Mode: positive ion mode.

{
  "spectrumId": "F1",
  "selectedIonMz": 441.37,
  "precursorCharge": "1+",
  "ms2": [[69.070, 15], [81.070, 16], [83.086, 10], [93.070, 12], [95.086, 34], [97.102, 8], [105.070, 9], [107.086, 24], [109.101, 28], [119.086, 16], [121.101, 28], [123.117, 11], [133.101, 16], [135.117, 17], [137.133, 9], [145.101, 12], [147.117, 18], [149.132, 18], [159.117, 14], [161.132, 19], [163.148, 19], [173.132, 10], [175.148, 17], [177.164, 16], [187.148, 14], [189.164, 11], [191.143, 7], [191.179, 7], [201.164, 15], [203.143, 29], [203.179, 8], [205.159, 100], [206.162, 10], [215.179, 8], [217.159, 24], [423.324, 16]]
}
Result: C30H49O2+ fits the precursor and fragments; [M+H]+ of C30H48O2. Structure not assigned. RT 6.7 min.
Annotated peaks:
m/z 217.159 C15H21O+
m/z 215.179 C16H23+
m/z 205.159 C14H21O+
m/z 203.179 C15H23+
m/z 203.143 C14H19O+
m/z 201.164 C15H21+
m/z 191.179 C14H23+
m/z 191.143 C13H19O+
m/z 189.164 C14H21+
m/z 187.148 C14H19+
m/z 177.164 C13H21+
m/z 175.148 C13H19+
m/z 173.132 C13H17+
m/z 163.148 C12H19+
m/z 161.132 C12H17+
m/z 149.132 C11H17+
m/z 137.133 C10H17+
m/z 119.086 C9H11+
m/z 109.101 C8H13+
m/z 107.086 C8H11+
m/z 105.070 C8H9+
m/z 97.102 C7H13+
m/z 95.086 C7H11+
m/z 93.070 C7H9+
m/z 83.086 C6H11+
m/z 81.070 C6H9+
m/z 69.070 C5H9+

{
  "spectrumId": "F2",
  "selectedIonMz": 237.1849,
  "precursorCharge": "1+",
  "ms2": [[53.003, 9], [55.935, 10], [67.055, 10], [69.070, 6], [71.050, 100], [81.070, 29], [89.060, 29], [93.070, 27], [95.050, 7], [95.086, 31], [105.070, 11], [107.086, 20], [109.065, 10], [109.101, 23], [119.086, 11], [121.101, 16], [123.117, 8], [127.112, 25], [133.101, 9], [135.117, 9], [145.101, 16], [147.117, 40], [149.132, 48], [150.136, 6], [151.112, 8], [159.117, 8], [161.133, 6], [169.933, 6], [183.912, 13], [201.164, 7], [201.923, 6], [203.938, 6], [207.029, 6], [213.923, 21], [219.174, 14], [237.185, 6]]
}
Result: Formula C15H24O2, ion [M+H]+. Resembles 1-methyl-4-(6-methylhept-5-en-2-yl)-2,3-dioxabicyclo[2.2.2]oct-5-ene (CC(C)=CCCC(C)C12C=CC(C)(CC1)OO2) but not peak for peak; possibly an isomer. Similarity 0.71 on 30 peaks. RT 4.6 min.
Annotated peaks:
m/z 237.185 precursor
m/z 219.174 C15H23O+
m/z 201.164 C15H21+
m/z 161.133 C12H17+
m/z 151.112 C10H15O+
m/z 149.132 C11H17+
m/z 119.086 C9H11+
m/z 109.101 C8H13+
m/z 107.086 C8H11+
m/z 105.070 C8H9+
m/z 95.086 C7H11+
m/z 95.050 C6H7O+
m/z 93.070 C7H9+
m/z 81.070 C6H9+
m/z 71.050 C4H7O+
m/z 69.070 C5H9+
m/z 67.055 C5H7+

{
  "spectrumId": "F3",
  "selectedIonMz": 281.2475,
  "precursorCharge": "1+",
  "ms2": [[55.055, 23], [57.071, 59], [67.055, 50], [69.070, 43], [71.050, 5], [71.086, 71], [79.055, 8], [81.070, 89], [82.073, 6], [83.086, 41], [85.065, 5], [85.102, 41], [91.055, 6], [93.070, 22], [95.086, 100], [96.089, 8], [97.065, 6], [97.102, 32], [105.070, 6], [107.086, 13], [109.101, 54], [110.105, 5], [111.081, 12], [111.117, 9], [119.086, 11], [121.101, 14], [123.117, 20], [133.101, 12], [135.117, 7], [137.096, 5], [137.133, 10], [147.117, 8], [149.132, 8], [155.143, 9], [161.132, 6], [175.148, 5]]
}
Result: Neutral formula C18H36O4 ([M+H-2H2O]+); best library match 9,10-Dihydroxystearic acid, SMILES C(CCCCCCC)C(O)C(O)CCCCCCCC(=O)O. In shorthand, FA 18:0;O2. Chain, branch and double-bond positions are not determined. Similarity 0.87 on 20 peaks. RT 6.7 min.
Annotated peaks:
m/z 119.086 C9H11+
m/z 109.101 C8H13+
m/z 105.070 C8H9+
m/z 97.102 C7H13+
m/z 95.086 C7H11+
m/z 93.070 C7H9+
m/z 91.055 C7H7+
m/z 85.102 C6H13+
m/z 83.086 C6H11+
m/z 81.070 C6H9+
m/z 71.086 C5H11+
m/z 69.070 C5H9+
m/z 67.055 C5H7+
m/z 57.071 C4H9+
m/z 55.055 C4H7+

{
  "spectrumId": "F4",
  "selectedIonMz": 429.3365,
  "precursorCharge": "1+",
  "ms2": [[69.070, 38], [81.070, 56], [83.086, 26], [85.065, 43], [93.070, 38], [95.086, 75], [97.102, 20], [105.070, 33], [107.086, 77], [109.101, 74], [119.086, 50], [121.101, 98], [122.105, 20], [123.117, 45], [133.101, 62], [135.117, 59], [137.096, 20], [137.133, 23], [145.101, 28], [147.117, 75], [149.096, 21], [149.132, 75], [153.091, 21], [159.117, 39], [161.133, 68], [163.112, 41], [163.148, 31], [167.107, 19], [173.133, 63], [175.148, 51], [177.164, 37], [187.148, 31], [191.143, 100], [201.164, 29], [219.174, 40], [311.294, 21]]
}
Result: Level 4: C28H44O3 | [M+H]+. RT 6.5 min.
Annotated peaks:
m/z 311.294 C20H39O2+
m/z 219.174 C15H23O+
m/z 201.164 C15H21+
m/z 191.143 C13H19O+
m/z 187.148 C14H19+
m/z 177.164 C13H21+
m/z 175.148 C13H19+
m/z 173.133 C13H17+
m/z 167.107 C10H15O2+
m/z 163.148 C12H19+
m/z 163.112 C11H15O+
m/z 161.133 C12H17+
m/z 153.091 C9H13O2+
m/z 149.132 C11H17+
m/z 149.096 C10H13O+
m/z 137.133 C10H17+
m/z 137.096 C9H13O+
m/z 119.086 C9H11+
m/z 109.101 C8H13+
m/z 107.086 C8H11+
m/z 105.070 C8H9+
m/z 97.102 C7H13+
m/z 95.086 C7H11+
m/z 93.070 C7H9+
m/z 85.065 C5H9O+
m/z 83.086 C6H11+
m/z 81.070 C6H9+
m/z 69.070 C5H9+

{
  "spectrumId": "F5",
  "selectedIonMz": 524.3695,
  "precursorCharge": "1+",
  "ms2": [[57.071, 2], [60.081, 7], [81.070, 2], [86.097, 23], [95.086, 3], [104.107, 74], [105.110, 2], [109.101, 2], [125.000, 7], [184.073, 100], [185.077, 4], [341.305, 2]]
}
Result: Lipid: LPC 18:0 (C26H54NO7P, [M+H]+). Branching and the place of the chain on the backbone are not determined. RT 6.8 min.
Annotated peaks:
m/z 184.073 C5H15NO4P+
m/z 125.000 C2H6O4P+
m/z 104.107 C5H14NO+
m/z 86.097 C5H12N+
m/z 60.081 C3H10N+

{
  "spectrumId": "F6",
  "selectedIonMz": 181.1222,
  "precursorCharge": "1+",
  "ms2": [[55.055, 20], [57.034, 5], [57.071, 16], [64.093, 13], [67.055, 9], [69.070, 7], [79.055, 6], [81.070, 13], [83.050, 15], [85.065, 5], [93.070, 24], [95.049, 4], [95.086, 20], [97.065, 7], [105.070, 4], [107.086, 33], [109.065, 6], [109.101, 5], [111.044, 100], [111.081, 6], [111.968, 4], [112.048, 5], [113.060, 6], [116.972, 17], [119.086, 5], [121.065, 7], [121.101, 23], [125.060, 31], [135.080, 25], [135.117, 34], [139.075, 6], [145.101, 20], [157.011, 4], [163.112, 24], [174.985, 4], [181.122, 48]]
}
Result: Best formula C11H16O2 as [M+H]+; not identified further. RT 3.9 min.
Annotated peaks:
m/z 181.122 precursor
m/z 163.112 C11H15O+
m/z 139.075 C8H11O2+
m/z 135.080 C9H11O+
m/z 125.060 C7H9O2+
m/z 121.065 C8H9O+
m/z 119.086 C9H11+
m/z 113.060 C6H9O2+
m/z 111.081 C7H11O+
m/z 111.044 C6H7O2+
m/z 109.101 C8H13+
m/z 109.065 C7H9O+
m/z 107.086 C8H11+
m/z 105.070 C8H9+
m/z 97.065 C6H9O+
m/z 95.086 C7H11+
m/z 95.049 C6H7O+
m/z 93.070 C7H9+
m/z 85.065 C5H9O+
m/z 83.050 C5H7O+
m/z 81.070 C6H9+
m/z 79.055 C6H7+
m/z 69.070 C5H9+
m/z 67.055 C5H7+
m/z 57.071 C4H9+
m/z 57.034 C3H5O+
m/z 55.055 C4H7+

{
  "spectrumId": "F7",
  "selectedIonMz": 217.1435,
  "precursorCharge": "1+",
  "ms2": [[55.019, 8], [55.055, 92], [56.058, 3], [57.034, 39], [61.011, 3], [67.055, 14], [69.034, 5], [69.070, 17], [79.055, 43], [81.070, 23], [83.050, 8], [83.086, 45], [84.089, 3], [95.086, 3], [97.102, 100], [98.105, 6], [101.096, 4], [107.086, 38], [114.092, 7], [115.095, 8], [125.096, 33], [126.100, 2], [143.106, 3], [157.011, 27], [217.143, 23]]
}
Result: C11H20O4, [M+H]+: 2-[(2R,5S)-5-[(2S)-2-hydroxybutyl]oxolan-2-yl]propanoic acid or an isomer (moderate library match). CCC(O)CC1CCC(C(C)C(=O)O)O1. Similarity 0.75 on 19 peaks. RT 1.9 min.
Annotated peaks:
m/z 217.143 precursor
m/z 125.096 C8H13O+
m/z 107.086 C8H11+
m/z 97.102 C7H13+
m/z 95.086 C7H11+
m/z 83.086 C6H11+
m/z 83.050 C5H7O+
m/z 81.070 C6H9+
m/z 79.055 C6H7+
m/z 69.070 C5H9+
m/z 69.034 C4H5O+
m/z 67.055 C5H7+
m/z 57.034 C3H5O+
m/z 55.055 C4H7+
m/z 55.019 C3H3O+

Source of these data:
Source: Euphorbiaceae
Mass spectrometer: Q-Exactive Plus
Preparation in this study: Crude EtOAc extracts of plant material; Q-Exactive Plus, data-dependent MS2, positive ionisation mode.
Method: Q-Exactive Plus, ddMS2, positive mode
Material: plant crude extract
Extract: ethyl acetate
Setting: New Caledonia
Title: New Caledonian Euphorbiaceae part1
Tags: euphorbiaceae, new-caledonia
